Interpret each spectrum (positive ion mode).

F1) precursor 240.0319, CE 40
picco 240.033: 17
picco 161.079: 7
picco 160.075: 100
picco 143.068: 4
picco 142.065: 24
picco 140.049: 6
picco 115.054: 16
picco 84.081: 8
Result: Likely formula C10H9NO4S ([M+H]+, ion C10H10NO4S+). Retention 446 s.
Chance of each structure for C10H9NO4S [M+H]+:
  Cc1cc(OS(=O)(=O)O)nc2ccccc12 (in silico), p=9%
  quinolin-2-ylmethyl hydrogen sulfate, O=S(=O)(O)OCc1ccc2ccccc2n1 (in silico), p=4%
  something else, p=87%
Peaks:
  115.054 = C9H7+
  140.049 = C10H6N+ (H4O4S lost)
  142.065 = C10H8N+ (H2O4S lost)
  160.075 = C10H10NO+ (SO3 lost)
  240.033 = C10H10NO4S+ precursor

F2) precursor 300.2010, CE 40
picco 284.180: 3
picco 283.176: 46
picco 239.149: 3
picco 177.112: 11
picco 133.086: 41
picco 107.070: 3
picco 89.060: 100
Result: Hexaethylene glycol, OCCOCCOCCOCCOCCOCCO; C12H26O7, [M+NH4]+. No standard was run. Class: Organooxygen compounds. Retention 440 s.
Chance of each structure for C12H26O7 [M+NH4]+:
  Hexaethylene glycol, OCCOCCOCCOCCOCCOCCO, p=94%
  something else, p=6%
Peaks:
  89.060 = C4H9O2+
  133.086 = C6H13O3+
  283.176 = C12H27O7+ (NH3 lost)

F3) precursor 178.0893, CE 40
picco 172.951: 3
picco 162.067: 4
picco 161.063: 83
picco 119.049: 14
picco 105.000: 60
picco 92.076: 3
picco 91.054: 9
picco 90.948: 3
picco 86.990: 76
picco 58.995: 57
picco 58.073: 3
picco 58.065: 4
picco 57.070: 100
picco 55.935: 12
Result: Ion formula C7H16NO2S+; adduct and structure open. Retention 429 s.
Peaks:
  57.070 = C4H9+
  58.995 = C2H3S+
  86.990 = C3H3OS+ (C4H13NO lost)
  91.054 = C7H7+ (H9NO2S lost)
  105.000 = C3H5O2S+ (C4H11N lost)
  161.063 = C7H13O2S+ (NH3 lost)

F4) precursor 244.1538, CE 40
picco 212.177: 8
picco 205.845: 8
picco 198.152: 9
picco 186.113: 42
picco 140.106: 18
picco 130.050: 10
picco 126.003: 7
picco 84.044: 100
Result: Ion formula C12H22NO4+; adduct and structure open. Retention 425 s.
Peaks:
  84.044 = C4H6NO+
  130.050 = C5H8NO3+
  140.106 = C8H14NO+
  186.113 = C9H16NO3+ (C3H6O lost)

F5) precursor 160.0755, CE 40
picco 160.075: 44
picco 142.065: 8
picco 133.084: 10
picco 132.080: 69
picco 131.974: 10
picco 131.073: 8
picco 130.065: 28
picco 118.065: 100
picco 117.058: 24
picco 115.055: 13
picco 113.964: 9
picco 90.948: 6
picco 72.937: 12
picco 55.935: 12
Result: Ion formula C10H10NO+; adduct and structure open. Class: Indoles and derivatives. Retention 459 s.
Peaks:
  115.055 = C9H7+ (CH3NO lost)
  117.058 = C8H7N+•
  118.065 = C8H8N+ (C2H2O lost)
  130.065 = C9H8N+ (CH2O lost)
  132.080 = C9H10N+ (CO lost)
  142.065 = C10H8N+ (H2O lost)
  160.075 = C10H10NO+ precursor

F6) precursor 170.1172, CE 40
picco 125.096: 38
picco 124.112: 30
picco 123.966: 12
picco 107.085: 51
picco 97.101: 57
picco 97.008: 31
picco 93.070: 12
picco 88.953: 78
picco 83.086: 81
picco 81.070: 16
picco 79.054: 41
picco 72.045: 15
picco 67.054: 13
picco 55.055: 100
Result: Ion formula C9H16NO2+; adduct and structure open. Retention 494 s.
Chance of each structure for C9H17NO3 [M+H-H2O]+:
  9-amino-9-oxononanoic acid, NC(=O)CCCCCCCC(=O)O, p=11%
  something else, p=89%
Peaks:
  55.055 = C4H7+
  67.054 = C5H7+
  72.045 = C3H6NO+ (C6H10O lost)
  79.054 = C6H7+ (C3H9NO2 lost)
  81.070 = C6H9+ (C3H7NO2 lost)
  83.086 = C6H11+ (C3H5NO2 lost)
  93.070 = C7H9+ (C2H7NO2 lost)
  97.101 = C7H13+ (C2H3NO2 lost)
  107.085 = C8H11+ (CH5NO2 lost)
  124.112 = C8H14N+ (CH2O2 lost)
  125.096 = C8H13O+ (CH3NO lost)

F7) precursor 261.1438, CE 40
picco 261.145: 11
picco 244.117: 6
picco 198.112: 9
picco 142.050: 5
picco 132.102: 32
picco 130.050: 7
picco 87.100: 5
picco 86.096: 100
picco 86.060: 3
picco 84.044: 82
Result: Level 2: gamma-Glutamylleucine | C11H20N2O5 | [M+H]+ | C(N)(CCC(=O)NC(CC(C)C)C(=O)O)C(=O)O Regioisomers cannot be ruled out by MS2. Retention 441 s.
Peaks:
  84.044 = C4H6NO+
  86.060 = C4H8NO+
  86.096 = C5H12N+
  130.050 = C5H8NO3+
  132.102 = C6H14NO2+
  142.050 = C6H8NO3+
  198.112 = C10H16NO3+ (CH5NO2 lost)
  244.117 = C11H18NO5+ (NH3 lost)
  261.145 = C11H21N2O5+ precursor

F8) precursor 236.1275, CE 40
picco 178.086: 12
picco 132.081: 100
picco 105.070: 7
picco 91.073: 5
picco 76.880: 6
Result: Ion formula C13H18NO3+; adduct and structure open. Retention 445 s.
Chance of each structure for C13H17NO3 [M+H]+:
  2-methoxyethyl 1,2,3,4-tetrahydroisoquinoline-1-carboxylate, COCCOC(=O)C1NCCc2ccccc21, p=7%
  4-(1,2,3,4-tetrahydroisoquinolin-1-yloxy)butanoic acid, O=C(O)CCCOC1NCCc2ccccc21, p=3%
  something else, p=90%
Peaks:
  105.070 = C8H9+
  132.081 = C9H10N+
  178.086 = C10H12NO2+ (C3H6O lost)

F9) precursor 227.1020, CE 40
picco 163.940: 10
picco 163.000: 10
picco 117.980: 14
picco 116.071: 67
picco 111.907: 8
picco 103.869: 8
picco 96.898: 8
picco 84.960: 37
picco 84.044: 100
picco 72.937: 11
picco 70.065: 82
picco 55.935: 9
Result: Ion formula C10H15N2O4+; adduct and structure open. Retention 405 s.
Peaks:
  70.065 = C4H8N+
  84.044 = C4H6NO+
  116.071 = C5H10NO2+

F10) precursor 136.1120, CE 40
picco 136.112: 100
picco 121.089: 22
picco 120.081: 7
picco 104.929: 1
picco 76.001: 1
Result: Ion formula C9H14N+; adduct and structure open. Retention 448 s.
Peaks:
  120.081 = C8H10N+ (CH4 lost)
  121.089 = C8H11N+•
  136.112 = C9H14N+ precursor

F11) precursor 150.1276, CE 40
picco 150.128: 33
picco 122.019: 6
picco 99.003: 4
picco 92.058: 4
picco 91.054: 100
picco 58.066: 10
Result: Ion formula C10H16N+; adduct and structure open. Class: Benzene and substituted derivatives. Retention 439 s.
Chance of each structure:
  Benzyltrimethylammonium, C[N+](C)(C)Cc1ccccc1 as [M]+, p=36%
  Methamphetamine, CNC(C)Cc1ccccc1 as [M+H]+, p=6%
  something else, p=58%
Peaks:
  58.066 = C3H8N+ (C7H8 lost)
  91.054 = C7H7+ (C3H9N lost)
  150.128 = C10H16N+ precursor

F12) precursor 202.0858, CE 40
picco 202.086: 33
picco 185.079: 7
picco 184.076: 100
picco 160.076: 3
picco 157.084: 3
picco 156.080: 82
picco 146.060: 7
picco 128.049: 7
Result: C12H12NO2+ fits the precursor and fragments; [M+H]+ of C12H11NO2. Structure not assigned. Retention 450 s.
Peaks:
  128.049 = C9H6N+ (C3H6O2 lost)
  146.060 = C9H8NO+ (C3H4O lost)
  156.080 = C11H10N+ (CH2O2 lost)
  184.076 = C12H10NO+ (H2O lost)
  202.086 = C12H12NO2+ precursor

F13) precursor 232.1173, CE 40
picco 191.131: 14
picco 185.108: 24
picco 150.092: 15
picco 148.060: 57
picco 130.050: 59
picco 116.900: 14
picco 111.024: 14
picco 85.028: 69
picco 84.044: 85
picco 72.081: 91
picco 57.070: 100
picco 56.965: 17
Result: Likely formula C10H17NO5 ([M+H]+, ion C10H18NO5+). Retention 449 s.
Chance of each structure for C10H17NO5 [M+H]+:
  CC(C)CC(=O)NC(CCC(=O)O)C(=O)O, p=19%
  2-(2-methylbutanoylamino)pentanedioic acid, CCC(C)C(=O)NC(CCC(=O)O)C(=O)O, p=8%
  Glu-C5:0, CCCCC(=O)NC(CCC(=O)O)C(=O)O (in silico), p=5%
  something else, p=68%
Peaks:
  57.070 = C4H9+
  72.081 = C4H10N+
  84.044 = C4H6NO+
  85.028 = C4H5O2+
  130.050 = C5H8NO3+
  148.060 = C5H10NO4+ (C5H8O lost)
  150.092 = C9H12NO+ (CH6O4 lost)

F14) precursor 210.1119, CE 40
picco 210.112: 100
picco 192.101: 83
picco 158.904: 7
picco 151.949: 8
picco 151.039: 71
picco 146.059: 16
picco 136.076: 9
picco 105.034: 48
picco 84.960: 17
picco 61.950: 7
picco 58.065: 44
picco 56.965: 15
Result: Ion formula C11H16NO3+; adduct and structure open. Retention 395 s.
Peaks:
  58.065 = C3H8N+
  105.034 = C7H5O+
  136.076 = C8H10NO+ (C3H6O2 lost)
  146.059 = C9H8NO+ (C2H8O2 lost)
  151.039 = C8H7O3+ (C3H9N lost)
  192.101 = C11H14NO2+ (H2O lost)
  210.112 = C11H16NO3+ precursor

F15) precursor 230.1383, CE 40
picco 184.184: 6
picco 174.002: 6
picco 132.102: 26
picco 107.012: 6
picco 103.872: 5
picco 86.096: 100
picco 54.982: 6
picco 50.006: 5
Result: Ion formula C11H20NO4+; adduct and structure open. Retention 429 s.
Peaks:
  86.096 = C5H12N+
  132.102 = C6H14NO2+ (C5H6O2 lost)

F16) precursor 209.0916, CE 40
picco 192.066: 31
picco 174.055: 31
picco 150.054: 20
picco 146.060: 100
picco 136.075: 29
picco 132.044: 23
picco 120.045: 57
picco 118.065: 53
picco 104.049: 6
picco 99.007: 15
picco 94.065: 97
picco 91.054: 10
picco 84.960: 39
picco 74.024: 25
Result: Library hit: Kynurenine; C10H12N2O3; [M+H]+; Nc1ccccc1C(=O)CC(N)C(=O)O. Retention 391 s.
Peaks:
  74.024 = C2H4NO2+
  94.065 = C6H8N+
  99.007 = C4H3O3+
  104.049 = C7H6N+
  118.065 = C8H8N+ (C2H5NO3 lost)
  120.045 = C7H6NO+ (C3H7NO2 lost)
  132.044 = C8H6NO+ (C2H7NO2 lost)
  136.075 = C8H10NO+ (C2H3NO2 lost)
  146.060 = C9H8NO+ (CH5NO2 lost)
  150.054 = C8H8NO2+ (C2H5NO lost)
  174.055 = C10H8NO2+ (H2O + NH3 lost)
  192.066 = C10H10NO3+ (NH3 lost)

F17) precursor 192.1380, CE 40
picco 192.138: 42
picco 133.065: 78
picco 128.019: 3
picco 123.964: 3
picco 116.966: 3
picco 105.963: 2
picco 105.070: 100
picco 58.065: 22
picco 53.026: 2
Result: Ion formula C12H18NO+; adduct and structure open. Retention 440 s.
Chance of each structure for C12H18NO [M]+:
  (4-acetylphenyl)methyl-trimethylazanium, CC(=O)c1ccc(C[N+](C)(C)C)cc1, p=30%
  something else, p=70%
Peaks:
  58.065 = C3H8N+
  105.070 = C8H9+ (C4H9NO lost)
  133.065 = C9H9O+ (C3H9N lost)
  192.138 = C12H18NO+ precursor

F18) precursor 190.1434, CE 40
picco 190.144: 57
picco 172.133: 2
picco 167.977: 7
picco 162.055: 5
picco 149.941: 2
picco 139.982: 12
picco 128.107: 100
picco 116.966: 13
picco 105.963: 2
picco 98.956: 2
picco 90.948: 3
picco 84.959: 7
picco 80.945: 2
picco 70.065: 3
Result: Ion formula C9H20NO3+; adduct and structure open. Retention 403 s.
Peaks:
  128.107 = C7H14NO+ (C2H6O2 lost)
  190.144 = C9H20NO3+ precursor

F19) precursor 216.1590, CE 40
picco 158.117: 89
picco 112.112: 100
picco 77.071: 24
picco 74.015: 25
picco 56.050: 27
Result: Ion formula C11H22NO3+; adduct and structure open. Retention 423 s.
Chance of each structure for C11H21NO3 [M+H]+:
  2-(hexylamino)-4-oxopentanoic acid, CCCCCCNC(CC(C)=O)C(=O)O, p=35%
  something else, p=65%
Peaks:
  56.050 = C3H6N+
  112.112 = C7H14N+
  158.117 = C8H16NO2+ (C3H6O lost)

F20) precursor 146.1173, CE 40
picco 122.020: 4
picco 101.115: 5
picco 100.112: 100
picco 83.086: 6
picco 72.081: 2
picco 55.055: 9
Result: Ion formula C7H16NO2+; adduct and structure open. Retention 404 s.
Peaks:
  55.055 = C4H7+ (C3H9NO2 lost)
  83.086 = C6H11+ (CH5NO2 lost)
  100.112 = C6H14N+ (CH2O2 lost)

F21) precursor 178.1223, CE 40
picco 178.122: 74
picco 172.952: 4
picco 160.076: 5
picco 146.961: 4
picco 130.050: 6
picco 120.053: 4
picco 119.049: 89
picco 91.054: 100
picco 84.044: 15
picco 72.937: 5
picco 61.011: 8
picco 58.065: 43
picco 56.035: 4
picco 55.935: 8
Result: Ion formula C11H16NO+; adduct and structure open. Retention 419 s.
Chance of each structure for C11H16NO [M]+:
  (3-formylphenyl)methyl-trimethylazanium, C[N+](C)(C)Cc1cccc(C=O)c1, p=34%
  (2-formylphenyl)methyl-trimethylazanium, C[N+](C)(C)Cc1ccccc1C=O, p=27%
  trimethyl(phenacyl)azanium, C[N+](C)(C)CC(=O)c1ccccc1, p=16%
  (4-formylphenyl)methyl-trimethylazanium, C[N+](C)(C)Cc1ccc(C=O)cc1, p=4%
  something else, p=19%
Peaks:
  58.065 = C3H8N+
  84.044 = C4H6NO+ (C7H10 lost)
  91.054 = C7H7+ (C4H9NO lost)
  119.049 = C8H7O+ (C3H9N lost)
  178.122 = C11H16NO+ precursor

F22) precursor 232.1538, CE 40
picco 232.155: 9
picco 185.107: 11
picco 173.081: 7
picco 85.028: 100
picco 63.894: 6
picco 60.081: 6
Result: Level 3: CAR 4:0 | C11H21NO4 | [M+H]+. The spectrum gives chain length, not branching or attachment site. Retention 443 s.
Peaks:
  60.081 = C3H10N+
  85.028 = C4H5O2+
  173.081 = C8H13O4+ (C3H9N lost)
  232.155 = C11H22NO4+ precursor

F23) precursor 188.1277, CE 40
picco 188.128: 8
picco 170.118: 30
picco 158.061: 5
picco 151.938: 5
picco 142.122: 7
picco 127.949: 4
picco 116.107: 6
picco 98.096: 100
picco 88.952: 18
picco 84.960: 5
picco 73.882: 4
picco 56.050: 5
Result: Ion formula C9H18NO3+; adduct and structure open. Retention 446 s.
Peaks:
  56.050 = C3H6N+
  98.096 = C6H12N+ (C3H6O3 lost)
  116.107 = C6H14NO+ (C3H4O2 lost)
  142.122 = C8H16NO+ (CH2O2 lost)
  170.118 = C9H16NO2+ (H2O lost)
  188.128 = C9H18NO3+ precursor

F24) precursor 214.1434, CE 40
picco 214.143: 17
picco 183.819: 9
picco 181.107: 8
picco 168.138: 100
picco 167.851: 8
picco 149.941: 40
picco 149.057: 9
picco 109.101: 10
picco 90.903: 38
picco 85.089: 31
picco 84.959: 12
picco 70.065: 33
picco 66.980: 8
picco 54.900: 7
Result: Ion formula C11H20NO3+; adduct and structure open. Retention 413 s.
Peaks:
  70.065 = C4H8N+
  109.101 = C8H13+
  168.138 = C10H18NO+ (CH2O2 lost)
  214.143 = C11H20NO3+ precursor

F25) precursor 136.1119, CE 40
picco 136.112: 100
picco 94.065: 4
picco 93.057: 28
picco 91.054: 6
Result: Ion formula C9H14N+; adduct and structure open. Retention 481 s.
Peaks:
  91.054 = C7H7+ (C2H7N lost)
  93.057 = C6H7N+•
  94.065 = C6H8N+ (C3H6 lost)
  136.112 = C9H14N+ precursor

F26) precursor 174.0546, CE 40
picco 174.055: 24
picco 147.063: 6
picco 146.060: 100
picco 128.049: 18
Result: Likely formula C10H7NO2 ([M+H]+, ion C10H8NO2+). Retention 456 s.
Chance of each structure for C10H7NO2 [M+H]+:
  2-quinolinecarboxylic acid, O=C(O)c1ccc2ccccc2n1, p=47%
  something else, p=53%
Peaks:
  128.049 = C9H6N+ (CH2O2 lost)
  146.060 = C9H8NO+ (CO lost)
  174.055 = C10H8NO2+ precursor

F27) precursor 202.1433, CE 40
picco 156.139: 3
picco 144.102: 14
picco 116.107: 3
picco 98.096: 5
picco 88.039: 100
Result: Likely formula C10H19NO3 ([M+H]+, ion C10H20NO3+). Retention 405 s.
Chance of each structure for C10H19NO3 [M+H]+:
  CC(=O)CCNC(CC(C)C)C(=O)O (in silico), p=21%
  something else, p=79%
Peaks:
  88.039 = C3H6NO2+
  98.096 = C6H12N+
  144.102 = C7H14NO2+ (C3H6O lost)

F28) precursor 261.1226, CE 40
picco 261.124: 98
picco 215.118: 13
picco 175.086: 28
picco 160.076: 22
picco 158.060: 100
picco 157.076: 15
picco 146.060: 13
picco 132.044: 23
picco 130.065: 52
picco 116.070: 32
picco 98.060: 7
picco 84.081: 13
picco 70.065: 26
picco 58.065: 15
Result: Ion formula C14H17N2O3+; adduct and structure open. Retention 463 s.
Peaks:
  58.065 = C3H8N+
  70.065 = C4H8N+
  84.081 = C5H10N+
  98.060 = C5H8NO+
  116.070 = C5H10NO2+
  130.065 = C9H8N+
  132.044 = C8H6NO+
  146.060 = C9H8NO+
  157.076 = C10H9N2+
  158.060 = C10H8NO+
  160.076 = C10H10NO+
  175.086 = C10H11N2O+ (C4H6O2 lost)
  215.118 = C13H15N2O+ (CH2O2 lost)
  261.124 = C14H17N2O3+ precursor

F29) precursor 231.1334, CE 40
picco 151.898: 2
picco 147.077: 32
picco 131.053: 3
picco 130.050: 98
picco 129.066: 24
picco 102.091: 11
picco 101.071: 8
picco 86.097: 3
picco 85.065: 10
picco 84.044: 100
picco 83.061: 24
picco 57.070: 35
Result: Likely formula C10H18N2O4 ([M+H]+, ion C10H19N2O4+). Class: Carboxylic acids and derivatives. Retention 418 s.
Chance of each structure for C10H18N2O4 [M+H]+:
  valerylglutamine, CCCCC(=O)NC(CCC(N)=O)C(=O)O, p=21%
  isovalerylglutamine, CC(C)CC(=O)NC(CCC(N)=O)C(=O)O, p=6%
  something else, p=73%
Peaks:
  57.070 = C4H9+
  83.061 = C4H7N2+
  84.044 = C4H6NO+
  85.065 = C5H9O+
  101.071 = C4H9N2O+
  102.091 = C5H12NO+
  129.066 = C5H9N2O2+
  130.050 = C5H8NO3+
  147.077 = C5H11N2O3+ (C5H8O lost)

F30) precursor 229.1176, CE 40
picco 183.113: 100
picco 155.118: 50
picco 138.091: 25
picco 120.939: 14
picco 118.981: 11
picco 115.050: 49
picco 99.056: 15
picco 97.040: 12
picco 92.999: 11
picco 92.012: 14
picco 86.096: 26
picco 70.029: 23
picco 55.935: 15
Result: Likely formula C10H16N2O4 ([M+H]+, ion C10H17N2O4+). Retention 452 s.
Peaks:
  70.029 = C3H4NO+
  86.096 = C5H12N+
  97.040 = C4H5N2O+
  99.056 = C4H7N2O+
  115.050 = C4H7N2O2+
  138.091 = C8H12NO+ (C2H5NO3 lost)
  155.118 = C8H15N2O+ (C2H2O3 lost)
  183.113 = C9H15N2O2+ (CH2O2 lost)

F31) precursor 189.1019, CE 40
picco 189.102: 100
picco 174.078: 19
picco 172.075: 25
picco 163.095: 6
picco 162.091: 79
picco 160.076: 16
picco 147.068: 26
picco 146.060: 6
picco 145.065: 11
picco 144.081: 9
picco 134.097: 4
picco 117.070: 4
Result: Ion formula C11H13N2O+; adduct and structure open. Retention 418 s.
Peaks:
  117.070 = C9H9+ (C2H4N2O lost)
  134.097 = C9H12N+ (C2HNO lost)
  144.081 = C10H10N+ (CH3NO lost)
  145.065 = C10H9O+ (CH4N2 lost)
  146.060 = C9H8NO+ (C2H5N lost)
  147.068 = C9H9NO+•
  160.076 = C10H10NO+ (CH3N lost)
  162.091 = C10H12NO+ (HCN lost)
  172.075 = C11H10NO+ (NH3 lost)
  174.078 = C10H10N2O+•
  189.102 = C11H13N2O+ precursor

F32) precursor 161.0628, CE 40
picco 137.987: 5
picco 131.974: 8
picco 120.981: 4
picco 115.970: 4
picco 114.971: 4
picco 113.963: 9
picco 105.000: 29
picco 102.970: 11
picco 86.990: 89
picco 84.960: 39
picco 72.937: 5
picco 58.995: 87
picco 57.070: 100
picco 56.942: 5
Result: Ion formula C7H13O2S+; adduct and structure open. This ion alone may not settle the call. Retention 429 s.
Peaks:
  57.070 = C4H9+
  58.995 = C2H3S+
  86.990 = C3H3OS+ (C4H10O lost)
  105.000 = C3H5O2S+ (C4H8 lost)

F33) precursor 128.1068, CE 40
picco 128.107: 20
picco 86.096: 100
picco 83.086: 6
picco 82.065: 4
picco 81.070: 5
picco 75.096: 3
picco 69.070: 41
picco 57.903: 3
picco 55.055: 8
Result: Ion formula C7H14NO+; adduct and structure open. Retention 484 s.
Peaks:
  55.055 = C4H7+ (C3H7NO lost)
  69.070 = C5H9+ (C2H5NO lost)
  81.070 = C6H9+ (CH5NO lost)
  82.065 = C5H8N+ (C2H6O lost)
  83.086 = C6H11+ (CH3NO lost)
  86.096 = C5H12N+ (C2H2O lost)
  128.107 = C7H14NO+ precursor

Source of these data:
Source: Canis lupus familiaris
MS platform: Thermo Q Exactive Orbitrap
This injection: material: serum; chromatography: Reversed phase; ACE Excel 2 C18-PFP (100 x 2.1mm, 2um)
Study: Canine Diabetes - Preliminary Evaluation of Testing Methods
